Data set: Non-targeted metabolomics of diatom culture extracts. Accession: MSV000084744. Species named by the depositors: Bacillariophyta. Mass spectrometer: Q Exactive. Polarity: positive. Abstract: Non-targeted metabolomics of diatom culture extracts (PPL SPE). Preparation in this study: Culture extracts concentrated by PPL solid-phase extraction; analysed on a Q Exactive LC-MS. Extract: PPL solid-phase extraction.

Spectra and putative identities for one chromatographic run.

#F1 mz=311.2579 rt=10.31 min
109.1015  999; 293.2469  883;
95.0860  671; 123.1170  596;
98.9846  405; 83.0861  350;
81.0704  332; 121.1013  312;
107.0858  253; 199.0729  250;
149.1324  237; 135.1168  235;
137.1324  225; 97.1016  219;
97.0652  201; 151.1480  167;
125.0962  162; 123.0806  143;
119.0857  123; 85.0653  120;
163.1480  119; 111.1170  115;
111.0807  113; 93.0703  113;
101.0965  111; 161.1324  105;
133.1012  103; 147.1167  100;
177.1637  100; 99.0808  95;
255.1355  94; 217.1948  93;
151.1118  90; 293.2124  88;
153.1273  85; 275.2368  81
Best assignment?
The ion is C19H35O3+. Estimated probability 1.00.
Peak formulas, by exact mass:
81.0704 = C6H9+
83.0861 = C6H11+
85.0653 = C5H9O+
93.0703 = C7H9+
95.0860 = C7H11+
97.0652 = C6H9O+
97.1016 = C7H13+
99.0808 = C6H11O+
101.0965 = C6H13O+
107.0858 = C8H11+
109.1015 = C8H13+
111.0807 = C7H11O+
111.1170 = C8H15+
119.0857 = C9H11+
123.1170 = C9H15+
125.0962 = C8H13O+
133.1012 = C10H13+
135.1168 = C10H15+
137.1324 = C10H17+
147.1167 = C11H15+
149.1324 = C11H17+
151.1118 = C10H15O+
151.1480 = C11H19+
153.1273 = C10H17O+
161.1324 = C12H17+
163.1480 = C12H19+
177.1637 = C13H21+
217.1948 = C16H25+ (C3H10O3 lost)
275.2368 = C19H31O+ (2 H2O lost)

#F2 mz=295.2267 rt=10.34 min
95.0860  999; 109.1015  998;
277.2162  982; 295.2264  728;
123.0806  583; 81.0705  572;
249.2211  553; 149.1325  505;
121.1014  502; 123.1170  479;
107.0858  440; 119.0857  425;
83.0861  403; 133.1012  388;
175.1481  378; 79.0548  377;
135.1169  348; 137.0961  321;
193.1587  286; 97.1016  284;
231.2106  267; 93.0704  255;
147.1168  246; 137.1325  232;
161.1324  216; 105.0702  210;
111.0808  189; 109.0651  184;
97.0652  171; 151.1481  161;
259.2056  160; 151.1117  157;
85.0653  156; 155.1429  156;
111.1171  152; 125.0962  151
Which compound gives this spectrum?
The ion is C18H31O3+. Estimated probability 1.00.
Peak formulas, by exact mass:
79.0548 = C6H7+
81.0705 = C6H9+
83.0861 = C6H11+
85.0653 = C5H9O+
93.0704 = C7H9+
95.0860 = C7H11+
97.0652 = C6H9O+
97.1016 = C7H13+
105.0702 = C8H9+
107.0858 = C8H11+
109.0651 = C7H9O+
109.1015 = C8H13+
111.0808 = C7H11O+
111.1171 = C8H15+
119.0857 = C9H11+
123.1170 = C9H15+
125.0962 = C8H13O+
133.1012 = C10H13+
135.1169 = C10H15+
137.0961 = C9H13O+
137.1325 = C10H17+
147.1168 = C11H15+
149.1325 = C11H17+
151.1117 = C10H15O+
151.1481 = C11H19+
155.1429 = C10H19O+
161.1324 = C12H17+
175.1481 = C13H19+
193.1587 = C13H21O+
231.2106 = C17H27+ (CH2O2 + H2O lost)
249.2211 = C17H29O+ (CH2O2 lost)
259.2056 = C18H27O+ (2 H2O lost)
277.2162 = C18H29O2+ (H2O lost)
295.2264 = precursor

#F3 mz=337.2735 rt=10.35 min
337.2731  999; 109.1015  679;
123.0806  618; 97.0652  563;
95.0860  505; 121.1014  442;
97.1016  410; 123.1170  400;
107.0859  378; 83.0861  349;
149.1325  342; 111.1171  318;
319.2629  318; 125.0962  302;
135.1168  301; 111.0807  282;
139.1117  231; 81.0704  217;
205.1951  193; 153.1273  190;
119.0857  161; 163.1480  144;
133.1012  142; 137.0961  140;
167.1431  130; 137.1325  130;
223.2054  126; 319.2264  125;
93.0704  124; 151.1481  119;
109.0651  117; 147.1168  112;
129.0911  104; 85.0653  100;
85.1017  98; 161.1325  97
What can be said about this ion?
The ion is C21H37O3+. Estimated probability 0.98.
Peak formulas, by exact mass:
81.0704 = C6H9+
83.0861 = C6H11+
85.0653 = C5H9O+
85.1017 = C6H13+
93.0704 = C7H9+
95.0860 = C7H11+
97.0652 = C6H9O+
97.1016 = C7H13+
107.0859 = C8H11+
109.0651 = C7H9O+
109.1015 = C8H13+
111.0807 = C7H11O+
111.1171 = C8H15+
119.0857 = C9H11+
123.1170 = C9H15+
125.0962 = C8H13O+
129.0911 = C7H13O2+
133.1012 = C10H13+
135.1168 = C10H15+
137.0961 = C9H13O+
137.1325 = C10H17+
139.1117 = C9H15O+
147.1168 = C11H15+
149.1325 = C11H17+
151.1481 = C11H19+
153.1273 = C10H17O+
161.1325 = C12H17+
163.1480 = C12H19+
167.1431 = C11H19O+
205.1951 = C15H25+
223.2054 = C15H27O+
319.2629 = C21H35O2+ (H2O lost)
337.2731 = precursor

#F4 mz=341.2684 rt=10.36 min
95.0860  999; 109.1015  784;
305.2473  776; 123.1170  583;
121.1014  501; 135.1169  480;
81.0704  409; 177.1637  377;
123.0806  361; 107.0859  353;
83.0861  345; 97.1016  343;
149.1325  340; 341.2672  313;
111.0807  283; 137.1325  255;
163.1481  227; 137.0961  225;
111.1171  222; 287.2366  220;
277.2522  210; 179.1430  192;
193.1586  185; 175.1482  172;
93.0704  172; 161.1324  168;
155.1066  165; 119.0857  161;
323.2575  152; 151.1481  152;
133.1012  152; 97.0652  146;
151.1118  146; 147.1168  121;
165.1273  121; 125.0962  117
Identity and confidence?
The ion is C20H37O4+. Estimated probability 1.00.
Peak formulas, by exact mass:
81.0704 = C6H9+
83.0861 = C6H11+
93.0704 = C7H9+
95.0860 = C7H11+
97.0652 = C6H9O+
97.1016 = C7H13+
107.0859 = C8H11+
109.1015 = C8H13+
111.0807 = C7H11O+
111.1171 = C8H15+
119.0857 = C9H11+
123.1170 = C9H15+
125.0962 = C8H13O+
133.1012 = C10H13+
135.1169 = C10H15+
137.0961 = C9H13O+
137.1325 = C10H17+
147.1168 = C11H15+
149.1325 = C11H17+
151.1118 = C10H15O+
151.1481 = C11H19+
155.1066 = C9H15O2+
161.1324 = C12H17+
163.1481 = C12H19+
165.1273 = C11H17O+
175.1482 = C13H19+
177.1637 = C13H21+
179.1430 = C12H19O+
193.1586 = C13H21O+
277.2522 = C19H33O+ (CH2O2 + H2O lost)
287.2366 = C20H31O+ (3 H2O lost)
305.2473 = C20H33O2+ (2 H2O lost)
341.2672 = precursor

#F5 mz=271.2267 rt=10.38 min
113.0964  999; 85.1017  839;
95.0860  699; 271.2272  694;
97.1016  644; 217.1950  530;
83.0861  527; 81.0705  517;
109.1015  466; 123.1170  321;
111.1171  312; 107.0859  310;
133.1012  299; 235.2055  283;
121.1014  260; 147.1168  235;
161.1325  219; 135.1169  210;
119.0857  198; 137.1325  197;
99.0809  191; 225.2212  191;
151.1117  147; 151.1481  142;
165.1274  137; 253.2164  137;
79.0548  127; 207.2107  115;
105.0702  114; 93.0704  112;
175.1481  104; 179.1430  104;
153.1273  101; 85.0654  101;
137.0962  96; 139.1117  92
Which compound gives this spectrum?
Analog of 12-Hydroxy lauric acid (O=C(O)CCCCCCCCCCCO); mass difference +54.0470, +C4H6. (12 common, 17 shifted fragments) So [M+H]+ of C16H30O3. Treat the relationship as a lead only.
Peak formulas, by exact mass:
79.0548 = C6H7+
81.0705 = C6H9+
83.0861 = C6H11+
85.0654 = C5H9O+
85.1017 = C6H13+
93.0704 = C7H9+
95.0860 = C7H11+
97.1016 = C7H13+
99.0809 = C6H11O+
107.0859 = C8H11+
109.1015 = C8H13+
111.1171 = C8H15+
113.0964 = C7H13O+
123.1170 = C9H15+
133.1012 = C10H13+
135.1169 = C10H15+
137.0962 = C9H13O+
137.1325 = C10H17+
139.1117 = C9H15O+
147.1168 = C11H15+
151.1481 = C11H19+
153.1273 = C10H17O+
175.1481 = C13H19+ (C3H12O3 lost)
217.1950 = C16H25+ (3 H2O lost)
235.2055 = C16H27O+ (2 H2O lost)
253.2164 = C16H29O2+ (H2O lost)
271.2272 = precursor

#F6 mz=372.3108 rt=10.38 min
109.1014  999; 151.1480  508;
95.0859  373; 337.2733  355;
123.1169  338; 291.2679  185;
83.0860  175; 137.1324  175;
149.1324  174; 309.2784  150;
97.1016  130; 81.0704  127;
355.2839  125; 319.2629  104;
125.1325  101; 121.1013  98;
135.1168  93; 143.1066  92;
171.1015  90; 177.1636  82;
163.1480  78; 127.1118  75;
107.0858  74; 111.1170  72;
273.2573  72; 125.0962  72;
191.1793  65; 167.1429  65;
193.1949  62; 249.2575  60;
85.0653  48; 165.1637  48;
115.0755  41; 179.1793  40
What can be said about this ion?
C21H42NO4+; most likely C21H38O4 as [M+NH4]+. No structure assigned. Estimated probability 0.98.
Peak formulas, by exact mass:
81.0704 = C6H9+
83.0860 = C6H11+
85.0653 = C5H9O+
95.0859 = C7H11+
97.1016 = C7H13+
107.0858 = C8H11+
109.1014 = C8H13+
111.1170 = C8H15+
115.0755 = C6H11O2+
123.1169 = C9H15+
125.0962 = C8H13O+
125.1325 = C9H17+
127.1118 = C8H15O+
135.1168 = C10H15+
137.1324 = C10H17+
143.1066 = C8H15O2+
149.1324 = C11H17+
151.1480 = C11H19+
163.1480 = C12H19+
165.1637 = C12H21+
167.1429 = C11H19O+
171.1015 = C9H15O3+
177.1636 = C13H21+
179.1793 = C13H23+
191.1793 = C14H23+
193.1949 = C14H25+
249.2575 = C18H33+
273.2573 = C20H33+ (CH9NO4 lost)
291.2679 = C20H35O+ (CH7NO3 lost)
319.2629 = C21H35O2+ (2 H2O + NH3 lost)
355.2839 = C21H39O4+ (NH3 lost)

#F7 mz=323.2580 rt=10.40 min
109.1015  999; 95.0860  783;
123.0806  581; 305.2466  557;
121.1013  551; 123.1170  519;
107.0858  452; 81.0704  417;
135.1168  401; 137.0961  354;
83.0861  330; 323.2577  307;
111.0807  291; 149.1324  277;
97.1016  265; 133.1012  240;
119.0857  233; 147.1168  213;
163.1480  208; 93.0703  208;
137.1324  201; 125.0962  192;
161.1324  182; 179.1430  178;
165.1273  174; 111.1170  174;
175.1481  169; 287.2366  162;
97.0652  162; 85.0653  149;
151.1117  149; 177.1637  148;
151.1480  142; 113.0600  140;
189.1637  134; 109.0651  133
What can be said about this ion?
The ion is C20H35O3+. Estimated probability 1.00.
Peak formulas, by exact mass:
81.0704 = C6H9+
83.0861 = C6H11+
85.0653 = C5H9O+
93.0703 = C7H9+
95.0860 = C7H11+
97.0652 = C6H9O+
97.1016 = C7H13+
107.0858 = C8H11+
109.0651 = C7H9O+
109.1015 = C8H13+
111.0807 = C7H11O+
111.1170 = C8H15+
113.0600 = C6H9O2+
119.0857 = C9H11+
123.1170 = C9H15+
125.0962 = C8H13O+
133.1012 = C10H13+
135.1168 = C10H15+
137.0961 = C9H13O+
137.1324 = C10H17+
147.1168 = C11H15+
149.1324 = C11H17+
151.1117 = C10H15O+
151.1480 = C11H19+
161.1324 = C12H17+
163.1480 = C12H19+
165.1273 = C11H17O+
175.1481 = C13H19+
177.1637 = C13H21+
179.1430 = C12H19O+
189.1637 = C14H21+
287.2366 = C20H31O+ (2 H2O lost)
323.2577 = precursor

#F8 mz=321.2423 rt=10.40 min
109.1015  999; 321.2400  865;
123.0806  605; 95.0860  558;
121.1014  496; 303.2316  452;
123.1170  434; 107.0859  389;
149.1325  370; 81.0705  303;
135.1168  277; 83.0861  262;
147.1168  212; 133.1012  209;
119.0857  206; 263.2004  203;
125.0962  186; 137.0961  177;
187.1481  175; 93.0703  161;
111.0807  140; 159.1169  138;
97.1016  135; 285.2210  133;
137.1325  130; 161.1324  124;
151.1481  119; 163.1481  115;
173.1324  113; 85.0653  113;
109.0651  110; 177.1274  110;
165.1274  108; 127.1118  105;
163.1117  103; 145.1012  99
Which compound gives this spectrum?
Tentative: 6-Oxocativic acid (C20H32O3, [M+H]+), CC1=CC(=O)C2C(C)(C)CCCC2(C)C1CCC(C)CC(=O)O, or a close isomer. The isomer CC1=C(CCC(C)CC(=O)O)C2(C)CCCC(C)(C)C2C(=O)C1 fits about as well.
Peak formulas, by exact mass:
81.0705 = C6H9+
83.0861 = C6H11+
93.0703 = C7H9+
95.0860 = C7H11+
107.0859 = C8H11+
109.0651 = C7H9O+
109.1015 = C8H13+
119.0857 = C9H11+
123.1170 = C9H15+
133.1012 = C10H13+
135.1168 = C10H15+
137.0961 = C9H13O+
145.1012 = C11H13+
147.1168 = C11H15+
149.1325 = C11H17+
159.1169 = C12H15+
161.1324 = C12H17+
163.1117 = C11H15O+
165.1274 = C11H17O+
173.1324 = C13H17+
177.1274 = C12H17O+
187.1481 = C14H19+
285.2210 = C20H29O+ (2 H2O lost)
303.2316 = C20H31O2+ (H2O lost)
321.2400 = precursor

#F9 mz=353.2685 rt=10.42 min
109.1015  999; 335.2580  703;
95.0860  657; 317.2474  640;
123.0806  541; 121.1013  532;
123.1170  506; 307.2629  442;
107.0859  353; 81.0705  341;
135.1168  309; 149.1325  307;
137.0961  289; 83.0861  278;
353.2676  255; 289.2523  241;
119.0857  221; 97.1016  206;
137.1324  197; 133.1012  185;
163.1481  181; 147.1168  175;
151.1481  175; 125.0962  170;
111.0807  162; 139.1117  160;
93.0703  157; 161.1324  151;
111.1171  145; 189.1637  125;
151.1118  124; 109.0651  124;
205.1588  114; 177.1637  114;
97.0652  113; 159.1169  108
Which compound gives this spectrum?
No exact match. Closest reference: bempedoic acid, CC(C)(CCCCCC(O)CCCCCC(C)(C)C(=O)O)C(=O)O ([M+H-2H2O]+ 309.2424), shifted by +44.0262 (+C2H4O). 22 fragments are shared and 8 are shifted. That gives C21H37O4+. The scaffold is a hypothesis.
Peak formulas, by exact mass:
81.0705 = C6H9+
83.0861 = C6H11+
93.0703 = C7H9+
95.0860 = C7H11+
97.1016 = C7H13+
107.0859 = C8H11+
109.1015 = C8H13+
111.0807 = C7H11O+
111.1171 = C8H15+
119.0857 = C9H11+
123.1170 = C9H15+
125.0962 = C8H13O+
135.1168 = C10H15+
137.0961 = C9H13O+
137.1324 = C10H17+
139.1117 = C9H15O+
147.1168 = C11H15+
149.1325 = C11H17+
151.1118 = C10H15O+
151.1481 = C11H19+
161.1324 = C12H17+
163.1481 = C12H19+
189.1637 = C14H21+
205.1588 = C14H21O+
289.2523 = C20H33O+ (CH2O2 + H2O lost)
307.2629 = C20H35O2+ (CH2O2 lost)
317.2474 = C21H33O2+ (2 H2O lost)
335.2580 = C21H35O3+ (H2O lost)
353.2676 = precursor

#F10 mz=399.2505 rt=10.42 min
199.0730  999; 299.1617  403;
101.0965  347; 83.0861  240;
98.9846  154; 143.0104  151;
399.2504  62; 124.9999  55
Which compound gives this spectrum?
Neutral formula C18H39O7P ([M+H]+); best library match Tri(butoxyethyl)phosphate, SMILES CCCCOCCOP(=O)(OCCOCCCC)OCCOCCCC.
Peak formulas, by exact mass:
83.0861 = C6H11+
98.9846 = H4O4P+
101.0965 = C6H13O+ from *CCOCCCC
124.9999 = C2H6O4P+
143.0104 = C2H8O5P+
199.0730 = C6H16O5P+
299.1617 = C12H28O6P+ from *OP(=O)(OCCOCCCC)OCCOCCCC
399.2504 = precursor

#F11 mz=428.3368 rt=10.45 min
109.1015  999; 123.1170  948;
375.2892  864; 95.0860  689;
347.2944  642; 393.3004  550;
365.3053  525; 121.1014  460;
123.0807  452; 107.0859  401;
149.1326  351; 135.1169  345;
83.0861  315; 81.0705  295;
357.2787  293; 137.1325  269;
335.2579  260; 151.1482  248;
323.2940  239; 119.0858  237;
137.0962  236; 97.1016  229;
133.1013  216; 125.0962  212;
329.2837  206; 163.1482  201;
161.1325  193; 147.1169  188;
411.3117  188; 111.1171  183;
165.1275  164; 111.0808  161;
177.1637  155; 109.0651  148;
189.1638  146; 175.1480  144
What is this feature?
The ion is C24H46NO5+. Estimated probability 0.99.
Peak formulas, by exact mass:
81.0705 = C6H9+
83.0861 = C6H11+
95.0860 = C7H11+
97.1016 = C7H13+
107.0859 = C8H11+
109.0651 = C7H9O+
109.1015 = C8H13+
111.0808 = C7H11O+
111.1171 = C8H15+
119.0858 = C9H11+
123.1170 = C9H15+
125.0962 = C8H13O+
133.1013 = C10H13+
135.1169 = C10H15+
137.0962 = C9H13O+
137.1325 = C10H17+
147.1169 = C11H15+
149.1326 = C11H17+
151.1482 = C11H19+
161.1325 = C12H17+
163.1482 = C12H19+
165.1275 = C11H17O+
175.1480 = C13H19+
177.1637 = C13H21+
189.1638 = C14H21+
329.2837 = C23H37O+ (CH9NO4 lost)
335.2579 = C21H35O3+ (C3H11NO2 lost)
347.2944 = C23H39O2+ (CH7NO3 lost)
357.2787 = C24H37O2+ (H9NO3 lost)
365.3053 = C23H41O3+ (CH5NO2 lost)
375.2892 = C24H39O3+ (2 H2O + NH3 lost)
393.3004 = C24H41O4+ (H2O + NH3 lost)
411.3117 = C24H43O5+ (NH3 lost)

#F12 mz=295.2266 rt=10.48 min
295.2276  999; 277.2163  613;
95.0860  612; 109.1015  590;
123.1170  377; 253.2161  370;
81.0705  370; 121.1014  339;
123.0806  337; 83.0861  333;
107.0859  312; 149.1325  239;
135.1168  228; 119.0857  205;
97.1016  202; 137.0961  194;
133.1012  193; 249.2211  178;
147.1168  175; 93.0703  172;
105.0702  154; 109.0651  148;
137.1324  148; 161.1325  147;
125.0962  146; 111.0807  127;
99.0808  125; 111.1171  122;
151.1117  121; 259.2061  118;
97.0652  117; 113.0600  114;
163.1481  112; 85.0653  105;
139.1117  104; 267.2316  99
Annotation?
The ion is C18H31O3+. Estimated probability 1.00.
Peak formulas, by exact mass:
81.0705 = C6H9+
83.0861 = C6H11+
85.0653 = C5H9O+
93.0703 = C7H9+
95.0860 = C7H11+
97.0652 = C6H9O+
97.1016 = C7H13+
99.0808 = C6H11O+
105.0702 = C8H9+
107.0859 = C8H11+
109.0651 = C7H9O+
109.1015 = C8H13+
111.0807 = C7H11O+
111.1171 = C8H15+
113.0600 = C6H9O2+
119.0857 = C9H11+
123.1170 = C9H15+
125.0962 = C8H13O+
133.1012 = C10H13+
135.1168 = C10H15+
137.0961 = C9H13O+
137.1324 = C10H17+
139.1117 = C9H15O+
147.1168 = C11H15+
149.1325 = C11H17+
151.1117 = C10H15O+
161.1325 = C12H17+
163.1481 = C12H19+
249.2211 = C17H29O+ (CH2O2 lost)
253.2161 = C16H29O2+ (C2H2O lost)
259.2061 = C18H27O+ (2 H2O lost)
267.2316 = C17H31O2+ (CO lost)
277.2163 = C18H29O2+ (H2O lost)
295.2276 = precursor

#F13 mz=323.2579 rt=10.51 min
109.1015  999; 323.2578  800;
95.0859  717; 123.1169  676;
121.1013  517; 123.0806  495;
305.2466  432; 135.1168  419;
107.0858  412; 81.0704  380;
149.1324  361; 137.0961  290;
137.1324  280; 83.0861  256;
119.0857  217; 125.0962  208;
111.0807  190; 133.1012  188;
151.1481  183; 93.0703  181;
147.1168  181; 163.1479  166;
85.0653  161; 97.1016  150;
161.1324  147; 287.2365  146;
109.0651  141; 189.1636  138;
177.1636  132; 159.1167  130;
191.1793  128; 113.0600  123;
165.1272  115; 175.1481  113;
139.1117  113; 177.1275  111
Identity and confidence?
The ion is C20H35O3+. Estimated probability 1.00.
Peak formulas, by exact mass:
81.0704 = C6H9+
83.0861 = C6H11+
85.0653 = C5H9O+
93.0703 = C7H9+
95.0859 = C7H11+
97.1016 = C7H13+
107.0858 = C8H11+
109.0651 = C7H9O+
109.1015 = C8H13+
111.0807 = C7H11O+
113.0600 = C6H9O2+
119.0857 = C9H11+
123.1169 = C9H15+
125.0962 = C8H13O+
133.1012 = C10H13+
135.1168 = C10H15+
137.0961 = C9H13O+
137.1324 = C10H17+
139.1117 = C9H15O+
147.1168 = C11H15+
149.1324 = C11H17+
151.1481 = C11H19+
159.1167 = C12H15+
161.1324 = C12H17+
163.1479 = C12H19+
165.1272 = C11H17O+
175.1481 = C13H19+
177.1275 = C12H17O+
177.1636 = C13H21+
189.1636 = C14H21+
191.1793 = C14H23+
287.2365 = C20H31O+ (2 H2O lost)
323.2578 = precursor

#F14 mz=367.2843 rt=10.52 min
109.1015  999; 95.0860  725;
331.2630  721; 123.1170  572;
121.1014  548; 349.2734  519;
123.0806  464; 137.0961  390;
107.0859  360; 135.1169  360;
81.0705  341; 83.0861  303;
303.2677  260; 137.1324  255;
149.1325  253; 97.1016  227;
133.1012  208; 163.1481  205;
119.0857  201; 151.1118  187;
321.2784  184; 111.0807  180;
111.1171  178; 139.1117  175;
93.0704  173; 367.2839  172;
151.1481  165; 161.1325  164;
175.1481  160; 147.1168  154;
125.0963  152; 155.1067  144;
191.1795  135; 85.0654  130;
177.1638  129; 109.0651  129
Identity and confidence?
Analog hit: Imbricatolic Acid | C=C1CCC2C(C)(C(=O)O)CCCC2(C)C1CCC(C)CCO | [M+H]+ | delta +44.0262 | +C2H4O. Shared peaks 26, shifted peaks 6. Ion C22H39O4+, neutral C22H38O4. The link is tentative.
Peak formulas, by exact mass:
81.0705 = C6H9+
83.0861 = C6H11+
85.0654 = C5H9O+
93.0704 = C7H9+
95.0860 = C7H11+
97.1016 = C7H13+
107.0859 = C8H11+
109.1015 = C8H13+
119.0857 = C9H11+
123.1170 = C9H15+
125.0963 = C8H13O+
133.1012 = C10H13+
135.1169 = C10H15+
137.0961 = C9H13O+
137.1324 = C10H17+
139.1117 = C9H15O+
147.1168 = C11H15+
149.1325 = C11H17+
151.1118 = C10H15O+
151.1481 = C11H19+
161.1325 = C12H17+
163.1481 = C12H19+
175.1481 = C13H19+
177.1638 = C13H21+
191.1795 = C14H23+
331.2630 = C22H35O2+ (2 H2O lost)
349.2734 = C22H37O3+ (H2O lost)
367.2839 = precursor

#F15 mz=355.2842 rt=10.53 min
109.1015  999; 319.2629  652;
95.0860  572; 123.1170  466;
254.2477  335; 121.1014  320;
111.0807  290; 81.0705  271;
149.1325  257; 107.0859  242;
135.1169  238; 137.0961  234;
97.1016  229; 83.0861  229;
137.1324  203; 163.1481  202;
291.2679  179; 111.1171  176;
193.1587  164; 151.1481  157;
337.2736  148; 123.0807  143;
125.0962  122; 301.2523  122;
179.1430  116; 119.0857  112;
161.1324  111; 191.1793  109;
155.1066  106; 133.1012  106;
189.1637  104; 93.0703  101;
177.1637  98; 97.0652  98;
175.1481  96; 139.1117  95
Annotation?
The ion is C21H39O4+. Estimated probability 1.00.
Peak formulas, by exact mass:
81.0705 = C6H9+
83.0861 = C6H11+
93.0703 = C7H9+
95.0860 = C7H11+
97.0652 = C6H9O+
97.1016 = C7H13+
107.0859 = C8H11+
109.1015 = C8H13+
111.0807 = C7H11O+
111.1171 = C8H15+
119.0857 = C9H11+
123.1170 = C9H15+
125.0962 = C8H13O+
133.1012 = C10H13+
135.1169 = C10H15+
137.0961 = C9H13O+
137.1324 = C10H17+
139.1117 = C9H15O+
149.1325 = C11H17+
151.1481 = C11H19+
155.1066 = C9H15O2+
161.1324 = C12H17+
163.1481 = C12H19+
175.1481 = C13H19+
177.1637 = C13H21+
179.1430 = C12H19O+
189.1637 = C14H21+
191.1793 = C14H23+
193.1587 = C13H21O+
291.2679 = C20H35O+ (CH2O2 + H2O lost)
301.2523 = C21H33O+ (3 H2O lost)
319.2629 = C21H35O2+ (2 H2O lost)
337.2736 = C21H37O3+ (H2O lost)

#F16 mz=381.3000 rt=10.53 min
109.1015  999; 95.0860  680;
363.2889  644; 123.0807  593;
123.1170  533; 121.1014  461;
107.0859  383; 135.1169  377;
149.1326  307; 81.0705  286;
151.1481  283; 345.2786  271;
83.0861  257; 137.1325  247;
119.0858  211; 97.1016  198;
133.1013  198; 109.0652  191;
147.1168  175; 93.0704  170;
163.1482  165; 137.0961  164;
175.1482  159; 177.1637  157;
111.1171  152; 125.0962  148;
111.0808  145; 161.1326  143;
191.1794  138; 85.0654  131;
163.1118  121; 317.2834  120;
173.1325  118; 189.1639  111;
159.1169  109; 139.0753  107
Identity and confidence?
The ion is C23H41O4+. Estimated probability 1.00.
Peak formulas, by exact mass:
81.0705 = C6H9+
83.0861 = C6H11+
85.0654 = C5H9O+
93.0704 = C7H9+
95.0860 = C7H11+
97.1016 = C7H13+
107.0859 = C8H11+
109.0652 = C7H9O+
109.1015 = C8H13+
111.0808 = C7H11O+
111.1171 = C8H15+
119.0858 = C9H11+
123.1170 = C9H15+
125.0962 = C8H13O+
133.1013 = C10H13+
135.1169 = C10H15+
137.0961 = C9H13O+
137.1325 = C10H17+
139.0753 = C8H11O2+
147.1168 = C11H15+
149.1326 = C11H17+
151.1481 = C11H19+
159.1169 = C12H15+
161.1326 = C12H17+
163.1118 = C11H15O+
163.1482 = C12H19+
173.1325 = C13H17+
175.1482 = C13H19+
177.1637 = C13H21+
189.1639 = C14H21+
191.1794 = C14H23+
345.2786 = C23H37O2+ (2 H2O lost)

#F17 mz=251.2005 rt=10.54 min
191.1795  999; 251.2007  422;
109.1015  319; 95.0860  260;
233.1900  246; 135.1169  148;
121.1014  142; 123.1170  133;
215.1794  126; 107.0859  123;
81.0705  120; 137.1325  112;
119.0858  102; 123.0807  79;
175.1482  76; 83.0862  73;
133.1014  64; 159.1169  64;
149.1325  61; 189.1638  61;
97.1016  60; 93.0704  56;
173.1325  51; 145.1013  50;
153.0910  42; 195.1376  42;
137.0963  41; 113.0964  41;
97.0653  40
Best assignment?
C16H27O2+; most likely C16H26O2 as [M+H]+. No structure assigned. Estimated probability 0.99.
Peak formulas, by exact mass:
81.0705 = C6H9+
83.0862 = C6H11+
93.0704 = C7H9+
95.0860 = C7H11+
97.0653 = C6H9O+
97.1016 = C7H13+
107.0859 = C8H11+
109.1015 = C8H13+
113.0964 = C7H13O+
119.0858 = C9H11+
123.1170 = C9H15+
133.1014 = C10H13+
135.1169 = C10H15+
137.0963 = C9H13O+
137.1325 = C10H17+
149.1325 = C11H17+
153.0910 = C9H13O2+ (C7H14 lost)
173.1325 = C13H17+ (C3H10O2 lost)
175.1482 = C13H19+ (C3H8O2 lost)
189.1638 = C14H21+ (C2H6O2 lost)
191.1795 = C14H23+ (C2H4O2 lost)
195.1376 = C12H19O2+ (C4H8 lost)
215.1794 = C16H23+ (2 H2O lost)
233.1900 = C16H25O+ (H2O lost)
251.2007 = precursor
Possible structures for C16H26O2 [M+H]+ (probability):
0.12 Sclareolide, CC1(C)CCCC2(C)C1CCC1(C)OC(=O)CC12
0.88 not listed

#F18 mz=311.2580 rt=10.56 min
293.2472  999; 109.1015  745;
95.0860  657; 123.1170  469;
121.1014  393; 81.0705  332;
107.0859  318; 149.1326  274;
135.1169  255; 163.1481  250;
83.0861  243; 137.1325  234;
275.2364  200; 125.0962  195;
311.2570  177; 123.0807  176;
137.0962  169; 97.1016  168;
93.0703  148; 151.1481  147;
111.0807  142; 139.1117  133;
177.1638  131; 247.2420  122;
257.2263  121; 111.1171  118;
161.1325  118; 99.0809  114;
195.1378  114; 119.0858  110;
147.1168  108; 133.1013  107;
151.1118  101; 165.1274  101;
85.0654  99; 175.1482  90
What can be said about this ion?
Level 3: related to FA 16:1, with +C3H4O (+56.0262 Da). 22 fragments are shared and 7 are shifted. Formula C19H34O3, [M+H]+. The formula is firmer than the structure.
Peak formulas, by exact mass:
81.0705 = C6H9+
83.0861 = C6H11+
85.0654 = C5H9O+
93.0703 = C7H9+
95.0860 = C7H11+
97.1016 = C7H13+
99.0809 = C6H11O+
107.0859 = C8H11+
109.1015 = C8H13+
111.0807 = C7H11O+
111.1171 = C8H15+
123.1170 = C9H15+
125.0962 = C8H13O+
135.1169 = C10H15+
137.0962 = C9H13O+
137.1325 = C10H17+
139.1117 = C9H15O+
149.1326 = C11H17+
151.1118 = C10H15O+
151.1481 = C11H19+
163.1481 = C12H19+
165.1274 = C11H17O+
177.1638 = C13H21+
195.1378 = C12H19O2+
293.2472 = C19H33O2+ (H2O lost)
311.2570 = precursor
